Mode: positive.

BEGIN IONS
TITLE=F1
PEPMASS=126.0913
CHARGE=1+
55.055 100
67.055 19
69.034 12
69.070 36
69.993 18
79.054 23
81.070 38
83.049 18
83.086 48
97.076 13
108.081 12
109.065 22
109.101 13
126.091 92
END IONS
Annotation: The ion is C7H12NO+. (p = 1.00). Retention 0.2 min.
Annotated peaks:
55.055 C4H7+
67.055 C5H7+
69.034 C4H5O+
69.070 C5H9+
79.054 C6H7+
81.070 C6H9+
83.049 C5H7O+
83.086 C6H11+
108.081 C7H10N+
109.065 C7H9O+
126.091 C7H12NO+ (precursor)

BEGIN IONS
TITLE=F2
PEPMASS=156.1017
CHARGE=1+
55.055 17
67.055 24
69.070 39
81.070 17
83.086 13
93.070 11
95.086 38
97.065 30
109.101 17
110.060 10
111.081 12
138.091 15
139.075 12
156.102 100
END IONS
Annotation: The ion is C8H14NO2+. (p = 0.99). Retention 0.3 min.
Annotated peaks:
55.055 C4H7+
67.055 C5H7+
69.070 C5H9+
81.070 C6H9+
83.086 C6H11+
93.070 C7H9+
95.086 C7H11+
97.065 C6H9O+
110.060 C6H8NO+
111.081 C7H11O+
138.091 C8H12NO+
139.075 C8H11O2+
156.102 C8H14NO2+ (precursor)

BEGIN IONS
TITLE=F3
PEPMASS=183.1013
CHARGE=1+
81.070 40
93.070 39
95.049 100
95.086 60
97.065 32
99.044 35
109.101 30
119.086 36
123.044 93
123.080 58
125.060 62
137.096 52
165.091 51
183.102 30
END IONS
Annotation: The ion is C10H15O3+. (p = 1.00). Retention 0.3 min.
Annotated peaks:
81.070 C6H9+
93.070 C7H9+
95.049 C6H7O+
95.086 C7H11+
97.065 C6H9O+
99.044 C5H7O2+
109.101 C8H13+
119.086 C9H11+
123.044 C7H7O2+
123.080 C8H11O+
125.060 C7H9O2+
137.096 C9H13O+
165.091 C10H13O2+
183.102 C10H15O3+ (precursor)

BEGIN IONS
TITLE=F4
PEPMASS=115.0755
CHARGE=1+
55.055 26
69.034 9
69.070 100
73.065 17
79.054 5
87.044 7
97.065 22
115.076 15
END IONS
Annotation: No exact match. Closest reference: Mevalolactone, CC1(O)CCOC(=O)C1 ([M+H]+ 131.0703), shifted by -15.9949 (-O). (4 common, 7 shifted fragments) Formula C6H10O2, [M+H]+. Most simply one oxygen fewer (a deoxy form), position undetermined. Retention 0.3 min.
Annotated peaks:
55.055 C4H7+
69.034 C4H5O+
69.070 C5H9+
73.065 C4H9O+
79.054 C6H7+
87.044 C4H7O2+
97.065 C6H9O+
115.076 C6H11O2+ (precursor)

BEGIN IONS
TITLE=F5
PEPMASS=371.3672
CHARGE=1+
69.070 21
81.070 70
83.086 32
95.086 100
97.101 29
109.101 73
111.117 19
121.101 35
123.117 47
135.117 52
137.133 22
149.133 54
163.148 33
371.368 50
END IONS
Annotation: The ion is C27H47+. Likely class: Steroids and steroid derivatives. (p = 1.00). Retention 0.4 min.
Annotated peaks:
69.070 C5H9+
81.070 C6H9+
83.086 C6H11+
95.086 C7H11+
97.101 C7H13+
109.101 C8H13+
111.117 C8H15+
123.117 C9H15+
135.117 C10H15+
137.133 C10H17+
149.133 C11H17+
163.148 C12H19+
371.368 C27H47+ (precursor)

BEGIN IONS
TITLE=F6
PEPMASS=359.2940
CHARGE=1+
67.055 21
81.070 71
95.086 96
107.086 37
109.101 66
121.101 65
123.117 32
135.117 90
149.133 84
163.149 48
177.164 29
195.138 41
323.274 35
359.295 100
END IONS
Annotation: Lithocholic acid, C24H40O3, [M+H-H2O]+, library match (level 2). SMILES CC(CCC(=O)O)C1CCC2C3CCC4CC(O)CCC4(C)C3CCC12C Stereochemistry is not determined. Retention 0.4 min.
Annotated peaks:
67.055 C5H7+
81.070 C6H9+
95.086 C7H11+
107.086 C8H11+
109.101 C8H13+
123.117 C9H15+
135.117 C10H15+
149.133 C11H17+
163.149 C12H19+
177.164 C13H21+
195.138 C12H19O2+
323.274 C24H35+
359.295 C24H39O2+ (precursor)

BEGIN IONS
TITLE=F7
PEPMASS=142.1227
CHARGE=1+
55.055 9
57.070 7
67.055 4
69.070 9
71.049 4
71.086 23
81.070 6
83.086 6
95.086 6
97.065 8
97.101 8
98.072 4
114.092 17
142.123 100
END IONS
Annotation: The ion is C8H16NO+. (p = 0.99). Retention 0.4 min.
Annotated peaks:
55.055 C4H7+
57.070 C4H9+
67.055 C5H7+
69.070 C5H9+
71.049 C4H7O+
71.086 C5H11+
81.070 C6H9+
83.086 C6H11+
95.086 C7H11+
97.065 C6H9O+
97.101 C7H13+
114.092 C6H12NO+
142.123 C8H16NO+ (precursor)

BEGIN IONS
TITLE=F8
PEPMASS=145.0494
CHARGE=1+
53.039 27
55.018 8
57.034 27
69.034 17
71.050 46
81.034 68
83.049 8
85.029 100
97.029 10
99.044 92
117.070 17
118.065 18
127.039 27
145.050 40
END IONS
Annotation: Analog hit: Monomethyl glutaric acid | COC(=O)CCCC(=O)O | [M+H-H2O]+ | delta +15.9949 | +O. (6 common, 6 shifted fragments) That gives C6H9O4+. The formula is firmer than the structure. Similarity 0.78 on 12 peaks. Retention 0.4 min.
Annotated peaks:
53.039 C4H5+
55.018 C3H3O+
57.034 C3H5O+
69.034 C4H5O+
71.050 C4H7O+
81.034 C5H5O+
83.049 C5H7O+
85.029 C4H5O2+
97.029 C5H5O2+
99.044 C5H7O2+
127.039 C6H7O3+
145.050 C6H9O4+ (precursor)

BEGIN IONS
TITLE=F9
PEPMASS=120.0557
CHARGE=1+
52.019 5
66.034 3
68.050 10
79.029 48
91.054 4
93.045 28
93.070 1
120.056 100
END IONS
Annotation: The ion is C6H6N3+. (p = 1.00). Retention 0.4 min.
Annotated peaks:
52.019 C3H2N+
66.034 C4H4N+
79.029 C4H3N2+
93.045 C5H5N2+
120.056 C6H6N3+ (precursor)

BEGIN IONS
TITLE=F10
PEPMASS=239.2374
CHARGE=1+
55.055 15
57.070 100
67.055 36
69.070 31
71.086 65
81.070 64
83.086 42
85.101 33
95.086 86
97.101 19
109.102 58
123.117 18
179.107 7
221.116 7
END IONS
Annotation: The ion is C16H31O+. (p = 1.00). Retention 0.5 min.
Annotated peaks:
55.055 C4H7+
57.070 C4H9+
67.055 C5H7+
69.070 C5H9+
71.086 C5H11+
81.070 C6H9+
83.086 C6H11+
85.101 C6H13+
95.086 C7H11+
97.101 C7H13+
109.102 C8H13+
123.117 C9H15+

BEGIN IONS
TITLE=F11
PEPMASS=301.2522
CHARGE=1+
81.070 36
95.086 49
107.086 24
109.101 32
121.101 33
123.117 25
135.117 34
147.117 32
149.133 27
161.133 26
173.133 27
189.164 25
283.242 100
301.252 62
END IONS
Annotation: The ion is C21H33O+. (p = 1.00). Retention 0.5 min.
Annotated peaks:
81.070 C6H9+
95.086 C7H11+
107.086 C8H11+
109.101 C8H13+
123.117 C9H15+
135.117 C10H15+
147.117 C11H15+
149.133 C11H17+
161.133 C12H17+
173.133 C13H17+
189.164 C14H21+
283.242 C21H31+
301.252 C21H33O+ (precursor)

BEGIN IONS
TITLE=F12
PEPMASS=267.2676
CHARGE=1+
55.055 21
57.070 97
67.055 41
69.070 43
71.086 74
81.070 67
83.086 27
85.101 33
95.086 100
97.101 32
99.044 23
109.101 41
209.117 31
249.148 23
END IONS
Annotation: The ion is C18H35O+. (p = 1.00). Retention 0.5 min.
Annotated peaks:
55.055 C4H7+
57.070 C4H9+
67.055 C5H7+
69.070 C5H9+
71.086 C5H11+
81.070 C6H9+
83.086 C6H11+
85.101 C6H13+
95.086 C7H11+
97.101 C7H13+
109.101 C8H13+

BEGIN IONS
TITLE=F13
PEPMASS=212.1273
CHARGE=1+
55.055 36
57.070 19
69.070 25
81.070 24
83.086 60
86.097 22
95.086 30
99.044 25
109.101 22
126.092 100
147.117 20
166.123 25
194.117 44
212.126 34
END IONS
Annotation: The ion is C11H18NO3+. (p = 1.00). Retention 0.5 min.
Annotated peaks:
55.055 C4H7+
57.070 C4H9+
69.070 C5H9+
81.070 C6H9+
83.086 C6H11+
86.097 C5H12N+
95.086 C7H11+
99.044 C5H7O2+
109.101 C8H13+
126.092 C7H12NO+
166.123 C10H16NO+
194.117 C11H16NO2+
212.126 C11H18NO3+ (precursor)

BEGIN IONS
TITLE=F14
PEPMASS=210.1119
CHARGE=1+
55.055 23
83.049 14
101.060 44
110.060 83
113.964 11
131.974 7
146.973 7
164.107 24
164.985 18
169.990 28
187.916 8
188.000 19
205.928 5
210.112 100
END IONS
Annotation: The ion is C11H16NO3+. (p = 0.99). Retention 0.5 min.
Chance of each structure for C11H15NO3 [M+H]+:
5-(4-methyl-2-oxo-1-pyridinyl)pentanoic acid, Cc1ccn(CCCCC(=O)O)c(=O)c1: 0.06
5-(3-methyl-2-oxo-1-pyridinyl)pentanoic acid, Cc1cccn(CCCCC(=O)O)c1=O: 0.04
not listed: 0.90
Annotated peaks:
55.055 C4H7+
83.049 C5H7O+
101.060 C5H9O2+
110.060 C6H8NO+
164.107 C10H14NO+
210.112 C11H16NO3+ (precursor)

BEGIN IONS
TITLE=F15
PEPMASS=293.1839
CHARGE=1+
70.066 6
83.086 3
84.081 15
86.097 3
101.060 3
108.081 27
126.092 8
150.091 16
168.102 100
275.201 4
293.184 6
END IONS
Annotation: The ion is C16H25N2O3+. (p = 0.98). Retention 0.6 min.
Annotated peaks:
70.066 C4H8N+
84.081 C5H10N+
108.081 C7H10N+
126.092 C7H12NO+
150.091 C9H12NO+
168.102 C9H14NO2+
293.184 C16H25N2O3+ (precursor)

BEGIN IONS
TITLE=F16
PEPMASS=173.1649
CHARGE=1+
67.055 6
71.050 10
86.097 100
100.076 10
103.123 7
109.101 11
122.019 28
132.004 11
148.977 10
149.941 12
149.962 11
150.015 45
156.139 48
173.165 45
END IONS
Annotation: Ion C9H21N2O+, likely [M+H]+ of C9H20N2O; structure open. (p = 0.94). Retention 0.6 min.
Chance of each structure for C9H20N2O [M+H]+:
N-(5-aminopentyl)-2-methylpropanamide, CC(C)C(=O)NCCCCCN: 0.06
N-(5-aminopentyl)butanamide, CCCC(=O)NCCCCCN (in silico): 0.04
not listed: 0.90
Annotated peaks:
67.055 C5H7+
71.050 C4H7O+
86.097 C5H12N+
100.076 C5H10NO+
103.123 C5H15N2+
109.101 C8H13+
156.139 C9H18NO+
173.165 C9H21N2O+ (precursor)

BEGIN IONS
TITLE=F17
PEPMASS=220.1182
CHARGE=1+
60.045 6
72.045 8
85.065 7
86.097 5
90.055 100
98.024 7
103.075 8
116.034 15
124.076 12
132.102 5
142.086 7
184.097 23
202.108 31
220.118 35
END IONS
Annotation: Neutral formula C9H17NO5 ([M+H]+); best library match pantothenic acid, SMILES CC(C)(CO)C(O)C(=O)NCCC(=O)O. Regioisomers cannot be ruled out by MS2. Retention 0.6 min.
Annotated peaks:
72.045 C3H6NO+
85.065 C5H9O+
86.097 C5H12N+
90.055 C3H8NO2+
98.024 C4H4NO2+
103.075 C5H11O2+ (*C(O)C(C)(C)CO)
116.034 C4H6NO3+ (*C(=O)NCCC(=O)O)
124.076 C7H10NO+
142.086 C7H12NO2+
184.097 C9H14NO3+
202.108 C9H16NO4+
220.118 C9H18NO5+ (precursor)

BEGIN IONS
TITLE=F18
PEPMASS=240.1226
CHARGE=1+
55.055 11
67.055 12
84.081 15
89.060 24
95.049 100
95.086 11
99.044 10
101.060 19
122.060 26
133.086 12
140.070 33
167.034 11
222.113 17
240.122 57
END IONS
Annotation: Tentative composition C12H18NO4+. (p = 0.69). Retention 0.7 min.
Annotated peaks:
55.055 C4H7+
67.055 C5H7+
84.081 C5H10N+
89.060 C4H9O2+
95.049 C6H7O+
95.086 C7H11+
99.044 C5H7O2+
101.060 C5H9O2+
122.060 C7H8NO+
133.086 C6H13O3+
140.070 C7H10NO2+
167.034 C8H7O4+
222.113 C12H16NO3+
240.122 C12H18NO4+ (precursor)

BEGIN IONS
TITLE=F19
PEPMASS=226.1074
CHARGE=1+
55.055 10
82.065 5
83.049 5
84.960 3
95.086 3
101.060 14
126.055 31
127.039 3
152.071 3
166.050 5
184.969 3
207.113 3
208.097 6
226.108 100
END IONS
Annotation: Ion C11H16NO4+, likely [M+H]+ of C11H15NO4; structure open. (p = 0.88). Retention 0.7 min.
Chance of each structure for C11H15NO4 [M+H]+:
5-(3-hydroxy-2-methyl-4-oxo-1-pyridinyl)pentanoic acid, Cc1c(O)c(=O)ccn1CCCCC(=O)O: 0.17
Cc1cc(O)cc(=O)n1CCCCC(=O)O (in silico): 0.06
not listed: 0.77
Annotated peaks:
55.055 C4H7+
82.065 C5H8N+
83.049 C5H7O+
95.086 C7H11+
101.060 C5H9O2+
126.055 C6H8NO2+
127.039 C6H7O3+
152.071 C8H10NO2+
166.050 C8H8NO3+
208.097 C11H14NO3+
226.108 C11H16NO4+ (precursor)

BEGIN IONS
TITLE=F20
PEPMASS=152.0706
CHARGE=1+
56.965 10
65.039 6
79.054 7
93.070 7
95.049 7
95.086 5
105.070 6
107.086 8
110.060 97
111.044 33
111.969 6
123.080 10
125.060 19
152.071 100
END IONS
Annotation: The ion is C8H10NO2+. (p = 1.00). Retention 0.7 min.
Annotated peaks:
65.039 C5H5+
79.054 C6H7+
93.070 C7H9+
95.049 C6H7O+
110.060 C6H8NO+
111.044 C6H7O2+
125.060 C7H9O2+
152.071 C8H10NO2+ (precursor)

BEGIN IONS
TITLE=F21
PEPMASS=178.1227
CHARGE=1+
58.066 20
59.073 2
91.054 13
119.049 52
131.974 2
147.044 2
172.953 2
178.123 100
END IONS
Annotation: The ion is C11H16NO+. (p = 1.00). Retention 0.8 min.
Chance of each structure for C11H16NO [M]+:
(3-formylphenyl)methyl-trimethylazanium, C[N+](C)(C)Cc1cccc(C=O)c1: 0.31
(2-formylphenyl)methyl-trimethylazanium, C[N+](C)(C)Cc1ccccc1C=O: 0.27
trimethyl(phenacyl)azanium, C[N+](C)(C)CC(=O)c1ccccc1: 0.16
(4-formylphenyl)methyl-trimethylazanium, C[N+](C)(C)Cc1ccc(C=O)cc1: 0.04
not listed: 0.22
Annotated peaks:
58.066 C3H8N+
91.054 C7H7+
119.049 C8H7O+
178.123 C11H16NO+ (precursor)

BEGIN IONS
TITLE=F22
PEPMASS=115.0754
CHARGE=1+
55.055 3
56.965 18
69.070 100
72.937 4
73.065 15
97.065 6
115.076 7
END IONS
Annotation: Ion C6H11O2+, likely [M+H]+ of C6H10O2; structure open. (p = 0.96). Retention 0.8 min.
Chance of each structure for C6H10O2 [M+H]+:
Caprolactone, O=C1CCCCCO1: 0.27
5-Hexanolide, CC1CCCC(=O)O1: 0.05
Gamma-Caprolactone, CCC1CCC(=O)O1: 0.04
not listed: 0.64
Annotated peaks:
69.070 C5H9+
73.065 C4H9O+
97.065 C6H9O+
115.076 C6H11O2+ (precursor)

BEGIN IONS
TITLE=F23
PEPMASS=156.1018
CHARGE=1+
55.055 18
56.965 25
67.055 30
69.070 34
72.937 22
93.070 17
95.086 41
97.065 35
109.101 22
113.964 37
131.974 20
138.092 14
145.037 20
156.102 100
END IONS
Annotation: The ion is C8H14NO2+. (p = 0.92). Retention 0.9 min.
Annotated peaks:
55.055 C4H7+
67.055 C5H7+
69.070 C5H9+
93.070 C7H9+
95.086 C7H11+
97.065 C6H9O+
138.092 C8H12NO+
156.102 C8H14NO2+ (precursor)

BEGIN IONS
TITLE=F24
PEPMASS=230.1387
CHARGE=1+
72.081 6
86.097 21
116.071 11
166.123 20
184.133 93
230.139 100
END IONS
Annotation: Ion C11H20NO4+, likely [M+H]+ of C11H19NO4; structure open. Likely class: Carboxylic acids and derivatives. (p = 0.97). Retention 1.0 min.
Chance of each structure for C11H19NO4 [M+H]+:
1-(5-carboxypentyl)pyrrolidine-2-carboxylic acid, O=C(O)CCCCCN1CCCC1C(=O)O: 0.48
CC(C)CC(C(=O)O)N1CCCC1C(=O)O: 0.04
not listed: 0.48
Annotated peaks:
72.081 C4H10N+
86.097 C5H12N+
116.071 C5H10NO2+
166.123 C10H16NO+
184.133 C10H18NO2+
230.139 C11H20NO4+ (precursor)

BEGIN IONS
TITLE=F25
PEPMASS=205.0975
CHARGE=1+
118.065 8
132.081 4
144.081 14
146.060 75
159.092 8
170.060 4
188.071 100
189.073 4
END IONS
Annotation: C11H12N2O2, seen as [M+H]+. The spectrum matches Tryptophan, c12ccccc1c(CC(N)C(=O)O)c[nH]2 (MSI level 2). Could also be O=C(O)CNCc1c[nH]c2ccccc12. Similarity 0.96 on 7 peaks. Retention 1.0 min.
Annotated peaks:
118.065 C8H8N+
132.081 C9H10N+
144.081 C10H10N+
146.060 C9H8NO+
159.092 C10H11N2+
170.060 C11H8NO+
188.071 C11H10NO2+

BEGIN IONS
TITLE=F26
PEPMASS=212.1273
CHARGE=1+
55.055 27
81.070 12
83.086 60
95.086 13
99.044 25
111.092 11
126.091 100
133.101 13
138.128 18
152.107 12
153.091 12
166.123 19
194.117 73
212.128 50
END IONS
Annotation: The ion is C11H18NO3+. (p = 1.00). Retention 1.1 min.
Annotated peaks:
55.055 C4H7+
81.070 C6H9+
83.086 C6H11+
95.086 C7H11+
99.044 C5H7O2+
126.091 C7H12NO+
133.101 C10H13+
138.128 C9H16N+
152.107 C9H14NO+
153.091 C9H13O2+
166.123 C10H16NO+
194.117 C11H16NO2+
212.128 C11H18NO3+ (precursor)

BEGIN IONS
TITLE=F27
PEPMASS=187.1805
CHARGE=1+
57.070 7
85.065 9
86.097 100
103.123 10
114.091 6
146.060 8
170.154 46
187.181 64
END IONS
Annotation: Ion C10H23N2O+, likely [M+H]+ of C10H22N2O; structure open. (p = 0.99). Retention 1.1 min.
Chance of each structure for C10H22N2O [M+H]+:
C5:0 Cadaverine, CCCCC(=O)NCCCCCN (in silico): 0.06
N-(5-aminopentyl)-3-methylbutanamide, CC(C)CC(=O)NCCCCCN (in silico): 0.05
not listed: 0.89
Annotated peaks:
57.070 C4H9+
85.065 C5H9O+
86.097 C5H12N+
103.123 C5H15N2+
114.091 C6H12NO+
170.154 C10H20NO+
187.181 C10H23N2O+ (precursor)

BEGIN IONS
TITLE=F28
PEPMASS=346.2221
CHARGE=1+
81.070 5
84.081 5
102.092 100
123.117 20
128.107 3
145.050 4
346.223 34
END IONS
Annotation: Ion C17H32NO6+, likely [M+H]+ of C17H31NO6; structure open. (p = 0.99). Retention 1.2 min.
Chance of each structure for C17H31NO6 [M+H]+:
CC1(C)CC(OC(=O)CCC(=O)OCCO)CC(C)(C)N1CCO (in silico): 0.16
CC1(C)CC(OCCOC(=O)CCC(=O)O)CC(C)(C)N1CCO (in silico): 0.05
not listed: 0.79
Annotated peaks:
81.070 C6H9+
84.081 C5H10N+
102.092 C5H12NO+
123.117 C9H15+
346.223 C17H32NO6+ (precursor)

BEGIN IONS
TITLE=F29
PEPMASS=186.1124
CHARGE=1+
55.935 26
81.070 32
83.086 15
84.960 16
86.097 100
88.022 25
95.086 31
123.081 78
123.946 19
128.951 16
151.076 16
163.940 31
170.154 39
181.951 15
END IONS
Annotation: The ion is C9H16NO3+. (p = 0.99). Retention 1.3 min.
Annotated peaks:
81.070 C6H9+
83.086 C6H11+
95.086 C7H11+
123.081 C8H11O+
151.076 C9H11O2+

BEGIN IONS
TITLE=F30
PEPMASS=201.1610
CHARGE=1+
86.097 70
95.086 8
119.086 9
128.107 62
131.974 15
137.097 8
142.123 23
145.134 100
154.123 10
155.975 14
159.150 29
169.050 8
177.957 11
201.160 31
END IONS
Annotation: C10H20N2O2, [M+H]+: CCC(=O)NCCCCCNC(C)=O or an isomer (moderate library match). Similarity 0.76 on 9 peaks. Retention 1.3 min.
Annotated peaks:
86.097 C5H12N+
128.107 C7H14NO+
142.123 C8H16NO+
145.134 C7H17N2O+
159.150 C8H19N2O+
201.160 C10H21N2O2+ (precursor)

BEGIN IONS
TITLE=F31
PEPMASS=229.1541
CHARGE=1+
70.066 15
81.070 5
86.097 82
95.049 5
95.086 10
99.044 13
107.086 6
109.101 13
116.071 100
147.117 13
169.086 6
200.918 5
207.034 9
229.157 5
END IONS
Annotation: Ion C11H21N2O3+, likely [M+H]+ of C11H20N2O3; structure open. (p = 0.99). Retention 1.3 min.
Chance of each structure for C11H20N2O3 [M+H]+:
Leucylproline, CC(C)CC(N)C(=O)N1CCCC1C(=O)O: 0.39
H-Ile-Pro-OH, CCC(C)C(N)C(=O)N1CCCC1C(=O)O: 0.09
not listed: 0.52
Annotated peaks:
70.066 C4H8N+
81.070 C6H9+
86.097 C5H12N+
95.049 C6H7O+
95.086 C7H11+
99.044 C5H7O2+
107.086 C8H11+
109.101 C8H13+
116.071 C5H10NO2+
169.086 C9H13O3+
229.157 C11H21N2O3+ (precursor)

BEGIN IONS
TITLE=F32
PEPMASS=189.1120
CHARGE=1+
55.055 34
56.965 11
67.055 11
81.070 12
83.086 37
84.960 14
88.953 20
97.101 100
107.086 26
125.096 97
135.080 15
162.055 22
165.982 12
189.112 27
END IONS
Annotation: Ion C9H17O4+, likely [M+H]+ of C9H16O4; structure open. (p = 0.97). Retention 1.4 min.
Chance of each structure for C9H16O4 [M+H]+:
Azelaic acid, O=C(O)CCCCCCCC(=O)O: 0.14
not listed: 0.86
Annotated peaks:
55.055 C4H7+
67.055 C5H7+
81.070 C6H9+
83.086 C6H11+
97.101 C7H13+
107.086 C8H11+
125.096 C8H13O+
135.080 C9H11O+
189.112 C9H17O4+ (precursor)

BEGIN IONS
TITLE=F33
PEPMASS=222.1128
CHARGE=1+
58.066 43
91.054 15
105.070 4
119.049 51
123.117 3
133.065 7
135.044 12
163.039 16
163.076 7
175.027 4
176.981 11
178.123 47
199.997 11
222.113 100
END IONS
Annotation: The ion is C12H16NO3+. (p = 1.00). Retention 1.5 min.
Chance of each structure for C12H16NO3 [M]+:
C[N+](C)(C)CC(=O)c1ccc(C(=O)O)cc1 (in silico): 0.10
C[N+](C)(C)C(C(=O)O)C(=O)c1ccccc1 (in silico): 0.10
not listed: 0.80
Annotated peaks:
58.066 C3H8N+
91.054 C7H7+
105.070 C8H9+
119.049 C8H7O+
123.117 C9H15+
133.065 C9H9O+
135.044 C8H7O2+
163.039 C9H7O3+
163.076 C10H11O2+
178.123 C11H16NO+
222.113 C12H16NO3+ (precursor)

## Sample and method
Mass spectrometer: Q Exactive
Study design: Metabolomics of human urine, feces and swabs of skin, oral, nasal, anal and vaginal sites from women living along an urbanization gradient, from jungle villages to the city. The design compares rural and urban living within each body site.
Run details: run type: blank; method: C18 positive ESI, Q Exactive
Study: Amerindians UrbanizationGradient
Tags: feces, urine, skin, urban
